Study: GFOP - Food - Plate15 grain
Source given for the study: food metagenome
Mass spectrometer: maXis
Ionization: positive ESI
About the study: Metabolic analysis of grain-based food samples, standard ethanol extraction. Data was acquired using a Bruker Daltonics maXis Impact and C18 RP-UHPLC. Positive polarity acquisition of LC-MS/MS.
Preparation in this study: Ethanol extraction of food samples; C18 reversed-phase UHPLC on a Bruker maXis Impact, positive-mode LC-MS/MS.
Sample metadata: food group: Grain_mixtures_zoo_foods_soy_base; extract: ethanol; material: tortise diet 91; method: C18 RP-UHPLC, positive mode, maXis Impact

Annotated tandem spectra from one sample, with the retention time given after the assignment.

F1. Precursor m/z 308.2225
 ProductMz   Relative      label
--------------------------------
   136.077         42
   179.127         52
   180.133         37
   192.137         51 C12H18NO+ (loss of C6H12O2)
   262.216        133 C17H28NO+ (loss of CH2O2)
   263.088         47
   290.212        832 C18H28NO2+ (loss of H2O)
   291.215        194
   308.222        999 C18H30NO3+ precursor
Assignment: C18H30NO3+; most likely C18H29NO3 as [M+H]+. No structure assigned. It comes off at 283 s.
Ranked candidates for C18H29NO3 [M+H]+: 1-hydroxy-12-(5-hydroxy-6-methylpyridin-2-yl)dodecan-6-one, Cc1nc(CCCCCCC(=O)CCCCCO)ccc1O 0.06 | 12-(4-hydroxyanilino)dodecanoic acid, O=C(O)CCCCCCCCCCCNc1ccc(O)cc1 0.04 | O=C(O)CC1(CN2CC3(CCCCC3)CC2=O)CCCCC1 0.03 | something else 0.87

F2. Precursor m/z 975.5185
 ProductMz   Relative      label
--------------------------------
   109.028        118  C6H5O2+
   127.039         75  C6H7O3+
   141.017        221  C6H5O4+
   145.050        185  C6H9O4+
   159.028        121  C6H7O5+
   163.060        387 C6H11O5+
   169.049        161  C8H9O4+
   177.039         79  C6H9O6+
   219.178         85
   321.081         79 C12H17O10+
   331.103         68 C14H19O9+
   331.260         66 C22H35O2+
   399.327         88 C27H43O2+
   409.346         77 C29H45O+
   421.349        407 C23H49O6+
   422.352        132
   439.357        886 C30H47O2+
   440.361        316
   441.369         79 C30H49O2+
   457.368        999 C30H49O3+
   458.372        299
   615.387        126 C36H55O8+
Assignment: C48H79O20+; most likely C48H78O20 as [M+H]+. No structure assigned. It comes off at 322 s.

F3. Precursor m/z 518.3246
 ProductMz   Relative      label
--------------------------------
   104.107        199 C5H14NO+
   124.999         59 C2H6O4P+
   184.073        999 C5H15NO4P+
   185.077         51
   518.325        164 C26H49NO7P+ precursor
Assignment: [M+H]+ of LPC 18:3, C26H48NO7P (rule-based lipid annotation). It comes off at 391 s.

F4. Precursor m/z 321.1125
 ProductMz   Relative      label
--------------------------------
   147.043         62 C9H7O2+ (loss of C11H10O2)
   173.059         52 C11H9O2+ (loss of C9H8O2)
   187.071         63
   289.090         54
   303.103        151 C20H15O3+ (loss of H2O)
   305.081         90 C19H13O4+ (loss of CH4)
   306.088        318 C19H14O4+•
   321.113        999 C20H17O4+ precursor
Assignment: Ion formula C20H17O4+; adduct and structure open. It comes off at 344 s.

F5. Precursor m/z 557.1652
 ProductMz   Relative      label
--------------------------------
   145.027        205
   169.051        220
   177.054        999 C10H9O3+
   178.059         79
   285.077         54 C16H13O5+
Assignment: Ion formula C28H29O12+; adduct and structure open. It comes off at 332 s.

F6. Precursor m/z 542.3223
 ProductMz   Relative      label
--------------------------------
   104.107        251 C5H14NO+
   146.981        177 C2H5NaO4P+
   337.273        106 C21H37O3+
   483.249        999 C23H41NaO7P+ (loss of C3H9N)
   484.251        254
   485.256         49
   542.323        187 C26H50NNaO7P+ precursor
Assignment: C26H50NNaO7P+; most likely C26H50NO7P as [M+Na]+. No structure assigned. It comes off at 409 s.

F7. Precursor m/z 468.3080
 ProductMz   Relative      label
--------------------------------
   104.108        197 C5H14NO+
   124.999         67 C2H6O4P+
   184.073        999 C5H15NO4P+
   185.076         72
   450.303         47
   468.308        190 C22H47NO7P+ precursor
Assignment: [M+H]+ of LPC 14:0, C22H46NO7P (rule-based lipid annotation). It comes off at 385 s.
